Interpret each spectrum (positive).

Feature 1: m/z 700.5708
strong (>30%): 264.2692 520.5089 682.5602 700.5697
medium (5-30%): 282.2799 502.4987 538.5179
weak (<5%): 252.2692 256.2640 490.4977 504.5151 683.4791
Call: HexCer 18:1;O2/16:0, C40H77NO8, [M+H]+; hexosylceramide by its class-specific fragments. Double-bond positions are not determined. Observed at 6.1 min.
Assigned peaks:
252.2692 C17H34N+
264.2692 C18H34N+
282.2799 C18H36NO+
502.4987 C34H64NO+
520.5089 C34H66NO2+
538.5179 C34H68NO3+
682.5602 C40H76NO7+
700.5697 C40H78NO8+ precursor

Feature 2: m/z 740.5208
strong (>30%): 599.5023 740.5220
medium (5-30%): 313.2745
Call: The ion is C41H75NO8P+. Class: Glycerophospholipids. Observed at 6.4 min.
Assigned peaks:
313.2745 C19H37O3+
599.5023 C39H67O4+
740.5220 C41H75NO8P+ precursor

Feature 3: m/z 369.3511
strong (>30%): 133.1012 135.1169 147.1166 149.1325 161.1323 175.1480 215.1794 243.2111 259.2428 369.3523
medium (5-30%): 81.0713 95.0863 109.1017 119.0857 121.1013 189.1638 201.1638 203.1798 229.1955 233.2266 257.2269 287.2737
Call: The ion is C27H45+. Class: Steroids and steroid derivatives. Observed at 6.0 min.
Assigned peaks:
95.0863 C7H11+
109.1017 C8H13+
119.0857 C9H11+
121.1013 C9H13+
133.1012 C10H13+
135.1169 C10H15+
147.1166 C11H15+
149.1325 C11H17+
161.1323 C12H17+
175.1480 C13H19+
189.1638 C14H21+
201.1638 C15H21+
203.1798 C15H23+
215.1794 C16H23+
229.1955 C17H25+
233.2266 C17H29+
243.2111 C18H27+
257.2269 C19H29+
259.2428 C19H31+
287.2737 C21H35+
369.3523 C27H45+ precursor

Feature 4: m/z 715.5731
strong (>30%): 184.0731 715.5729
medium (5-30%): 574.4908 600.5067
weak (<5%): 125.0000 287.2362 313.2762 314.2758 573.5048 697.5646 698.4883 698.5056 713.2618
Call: SM 35:2;O2, C40H79N2O6P, [M+H]+; sphingomyelin by its class-specific fragments. Only the total of carbons and double bonds is known. Observed at 5.7 min.
Assigned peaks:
184.0731 C5H15NO4P+
715.5729 C40H80N2O6P+ precursor

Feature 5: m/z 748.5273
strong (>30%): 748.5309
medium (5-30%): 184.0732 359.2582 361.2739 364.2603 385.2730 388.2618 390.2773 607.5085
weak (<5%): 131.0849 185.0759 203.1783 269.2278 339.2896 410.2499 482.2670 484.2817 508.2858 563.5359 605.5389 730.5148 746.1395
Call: The ion is C43H75NO7P+. Class: Glycerophospholipids. Observed at 6.4 min.
Assigned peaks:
184.0732 C5H15NO4P+
203.1783 C15H23+
339.2896 C21H39O3+
359.2582 C23H35O3+
361.2739 C23H37O3+
364.2603 C18H39NO4P+
482.2670 C25H41NO6P+
484.2817 C25H43NO6P+
607.5085 C41H67O3+
730.5148 C43H73NO6P+
748.5309 C43H75NO7P+ precursor

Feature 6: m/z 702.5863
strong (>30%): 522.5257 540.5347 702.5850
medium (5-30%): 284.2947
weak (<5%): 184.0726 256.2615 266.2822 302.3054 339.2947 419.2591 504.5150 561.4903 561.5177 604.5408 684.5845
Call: Tentative: HexCer 34:0;O2 (C40H79NO8, [M+H]+). Belongs to hexosylceramide. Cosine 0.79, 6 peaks. Observed at 6.4 min.
Assigned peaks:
284.2947 C18H38NO+
504.5150 C34H66NO+
522.5257 C34H68NO2+
540.5347 C34H70NO3+
702.5850 C40H80NO8+ precursor

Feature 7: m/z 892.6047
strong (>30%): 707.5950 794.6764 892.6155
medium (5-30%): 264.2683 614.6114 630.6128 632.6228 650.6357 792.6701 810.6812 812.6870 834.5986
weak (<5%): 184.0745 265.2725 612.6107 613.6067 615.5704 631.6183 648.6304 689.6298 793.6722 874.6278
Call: [M+H]+ of PS 44:6, C50H86NO10P (rule-based lipid annotation). Sum composition; the individual chains are not resolved. Observed at 6.5 min.
Assigned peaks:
264.2683 C18H34N+
614.6114 C38H80NO4+
648.6304 C42H82NO3+
834.5986 C48H85NO8P+
892.6155 C50H87NO10P+ precursor

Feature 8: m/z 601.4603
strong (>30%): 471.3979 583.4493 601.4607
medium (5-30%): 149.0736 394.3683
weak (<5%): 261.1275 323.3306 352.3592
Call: Ion C33H65N2O5S+, likely [M+H]+ of C33H64N2O5S; structure open. Class: Fatty Acyls. Observed at 5.7 min.
Candidates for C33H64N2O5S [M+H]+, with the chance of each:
CCCCCCCCCCCCCCCCCCCCCC(=O)SCCNC(=O)CCNC(=O)C(O)C(C)(C)CO (in silico), p=0.19
not listed, p=0.81
Assigned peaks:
149.0736 C5H13N2OS+
394.3683 C25H48NO2+
583.4493 C33H63N2O4S+
601.4607 C33H65N2O5S+ precursor

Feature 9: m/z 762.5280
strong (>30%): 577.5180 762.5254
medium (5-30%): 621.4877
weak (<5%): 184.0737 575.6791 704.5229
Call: [M+H]+ of PS 34:1, C40H76NO10P (rule-based lipid annotation). Only the total of carbons and double bonds is known. Observed at 5.7 min.
Assigned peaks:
577.5180 C37H69O4+
621.4877 C34H70O7P+
762.5254 C40H77NO10P+ precursor

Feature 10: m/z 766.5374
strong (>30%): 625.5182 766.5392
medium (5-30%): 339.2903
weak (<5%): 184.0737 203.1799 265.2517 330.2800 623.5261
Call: phosphatidylethanolamine; PE 38:5; C43H76NO8P; [M+H]+. Only the total of carbons and double bonds is known. Observed at 6.5 min.
Assigned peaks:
339.2903 C21H39O3+
766.5392 C43H77NO8P+ precursor

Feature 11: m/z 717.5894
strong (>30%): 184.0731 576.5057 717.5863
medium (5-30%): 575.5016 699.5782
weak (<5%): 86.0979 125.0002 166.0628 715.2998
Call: sphingomyelin; SM 35:1;O2; C40H81N2O6P; [M+H]+. Observed at 6.3 min.
Assigned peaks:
125.0002 C2H6O4P+
184.0731 C5H15NO4P+
699.5782 C40H80N2O5P+
717.5863 C40H82N2O6P+ precursor

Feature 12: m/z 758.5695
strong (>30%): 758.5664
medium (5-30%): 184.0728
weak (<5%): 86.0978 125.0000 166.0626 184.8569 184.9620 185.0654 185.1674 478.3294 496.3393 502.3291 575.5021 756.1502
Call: PC 34:2, C42H80NO8P, [M+H]+; phosphatidylcholine by its class-specific fragments. Observed at 6.4 min.
Assigned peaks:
125.0000 C2H6O4P+
184.0728 C5H15NO4P+
496.3393 C24H51NO7P+
758.5664 C42H81NO8P+ precursor

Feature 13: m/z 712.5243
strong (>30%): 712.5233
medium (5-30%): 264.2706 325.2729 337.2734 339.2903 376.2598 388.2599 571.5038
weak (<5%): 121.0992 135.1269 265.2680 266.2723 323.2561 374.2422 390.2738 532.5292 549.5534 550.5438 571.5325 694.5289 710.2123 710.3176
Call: Ion C40H75NO7P+, likely [M+H]+ of C40H74NO7P; structure open. Class: Glycerophospholipids. Observed at 6.6 min.
Assigned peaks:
323.2561 C20H35O3+
325.2729 C20H37O3+
337.2734 C21H37O3+
339.2903 C21H39O3+
376.2598 C19H39NO4P+
388.2599 C20H39NO4P+
712.5233 C40H75NO7P+ precursor

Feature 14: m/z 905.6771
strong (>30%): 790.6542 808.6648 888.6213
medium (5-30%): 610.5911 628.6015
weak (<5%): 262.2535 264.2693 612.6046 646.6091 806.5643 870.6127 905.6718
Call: Unassigned. Observed at 6.2 min.

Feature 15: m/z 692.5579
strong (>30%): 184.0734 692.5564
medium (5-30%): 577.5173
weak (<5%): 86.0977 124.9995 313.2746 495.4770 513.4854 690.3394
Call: Level 3: PC O-30:0 | C38H78NO7P | [M+H]+. Observed at 6.5 min.
Assigned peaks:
184.0734 C5H15NO4P+
577.5173 C37H69O4+
692.5564 C38H79NO7P+ precursor

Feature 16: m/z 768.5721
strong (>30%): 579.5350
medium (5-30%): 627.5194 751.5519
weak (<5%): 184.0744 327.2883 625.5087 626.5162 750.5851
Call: Lipid: PG 34:0 (C40H79O10P, [M+NH4]+). Sum composition; the individual chains are not resolved. Observed at 6.2 min.
Assigned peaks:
579.5350 C37H71O4+
627.5194 C37H71O7+
751.5519 C40H80O10P+

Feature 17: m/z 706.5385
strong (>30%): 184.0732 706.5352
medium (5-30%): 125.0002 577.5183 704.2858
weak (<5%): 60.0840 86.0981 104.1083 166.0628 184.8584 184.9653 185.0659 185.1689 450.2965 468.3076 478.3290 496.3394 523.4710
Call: [M+H]+ of PC 30:0, C38H76NO8P (rule-based lipid annotation). Sum composition; the individual chains are not resolved. Observed at 6.0 min.
Assigned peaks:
125.0002 C2H6O4P+
184.0732 C5H15NO4P+
468.3076 C22H47NO7P+
496.3394 C24H51NO7P+
577.5183 C37H69O4+
706.5352 C38H77NO8P+ precursor

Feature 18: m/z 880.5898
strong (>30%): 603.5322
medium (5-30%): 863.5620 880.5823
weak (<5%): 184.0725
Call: Ion C45H87NO13P+, likely [M+NH4]+ of C45H83O13P; structure open. Class: Glycerophospholipids. Observed at 5.7 min.
Assigned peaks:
603.5322 C39H71O4+
863.5620 C45H84O13P+
880.5823 C45H87NO13P+ precursor

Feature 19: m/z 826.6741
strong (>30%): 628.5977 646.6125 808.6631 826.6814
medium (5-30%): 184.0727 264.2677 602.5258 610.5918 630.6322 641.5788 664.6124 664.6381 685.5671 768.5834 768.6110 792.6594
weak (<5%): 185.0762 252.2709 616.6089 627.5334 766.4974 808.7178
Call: Ion C48H92NO9+, likely [M+H]+ of C48H91NO9; structure open. Observed at 6.6 min.
Assigned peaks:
184.0727 C9H12O4+•
264.2677 C18H34N+
602.5258 C39H70O4+•
646.6125 C42H80NO3+
664.6381 C46H82NO+
808.6631 C48H90NO8+
826.6814 C48H92NO9+ precursor

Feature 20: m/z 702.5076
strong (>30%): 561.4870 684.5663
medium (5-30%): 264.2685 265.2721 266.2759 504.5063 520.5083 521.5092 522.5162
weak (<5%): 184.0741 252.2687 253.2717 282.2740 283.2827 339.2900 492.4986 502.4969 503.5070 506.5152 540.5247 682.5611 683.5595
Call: Level 3: PE 33:2 | C38H72NO8P | [M+H]+. Observed at 6.0 min.
Assigned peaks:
264.2685 C18H34N+
520.5083 C34H66NO2+
561.4870 C36H65O4+

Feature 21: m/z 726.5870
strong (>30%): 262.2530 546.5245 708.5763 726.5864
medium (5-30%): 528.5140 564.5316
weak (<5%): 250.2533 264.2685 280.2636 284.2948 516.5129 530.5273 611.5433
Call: Ion C42H80NO8+, likely [M+H]+ of C42H79NO8; structure open. Class: Sphingolipids. Observed at 6.3 min.
Assigned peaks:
262.2530 C18H32N+
528.5140 C36H66NO+
546.5245 C36H68NO2+
564.5316 C36H70NO3+
708.5763 C42H78NO7+
726.5864 C42H80NO8+ precursor

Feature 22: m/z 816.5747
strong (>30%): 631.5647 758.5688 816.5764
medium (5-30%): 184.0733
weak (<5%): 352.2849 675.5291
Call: phosphatidylserine; PS 38:2; C44H82NO10P; [M+H]+. Observed at 6.3 min.
Assigned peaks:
631.5647 C41H75O4+
758.5688 C42H81NO8P+
816.5764 C44H83NO10P+ precursor

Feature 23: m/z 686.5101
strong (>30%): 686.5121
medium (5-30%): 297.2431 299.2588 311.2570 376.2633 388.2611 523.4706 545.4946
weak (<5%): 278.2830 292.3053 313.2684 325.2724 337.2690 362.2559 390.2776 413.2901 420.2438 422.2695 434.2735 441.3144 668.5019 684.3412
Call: Ion C38H73NO7P+, likely [M+H]+ of C38H72NO7P; structure open. Class: Glycerophospholipids. Observed at 6.4 min.
Assigned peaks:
278.2830 C19H36N+
297.2431 C18H33O3+
299.2588 C18H35O3+
311.2570 C19H35O3+
325.2724 C20H37O3+
388.2611 C20H39NO4P+
390.2776 C20H41NO4P+
422.2695 C20H41NO6P+
441.3144 C25H46O4P+
523.4706 C33H63O4+
545.4946 C36H65O3+
668.5019 C38H71NO6P+
686.5121 C38H73NO7P+ precursor

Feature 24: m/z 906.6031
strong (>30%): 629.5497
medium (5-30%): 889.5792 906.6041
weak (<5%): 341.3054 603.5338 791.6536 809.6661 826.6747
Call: [M+NH4]+ of PI 38:3, C47H85O13P (rule-based lipid annotation). Observed at 6.0 min.
Assigned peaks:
629.5497 C41H73O4+
889.5792 C47H86O13P+
906.6041 C47H89NO13P+ precursor

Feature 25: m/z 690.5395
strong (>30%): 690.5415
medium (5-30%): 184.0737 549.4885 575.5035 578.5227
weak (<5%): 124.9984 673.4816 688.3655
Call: Lipid: PC O-30:1 (C38H76NO7P, [M+H]+). Observed at 6.0 min.
Assigned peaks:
184.0737 C5H15NO4P+
549.4885 C35H65O4+
575.5035 C37H67O4+
690.5415 C38H77NO7P+ precursor

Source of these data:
Run type: pooled QC
Dataset: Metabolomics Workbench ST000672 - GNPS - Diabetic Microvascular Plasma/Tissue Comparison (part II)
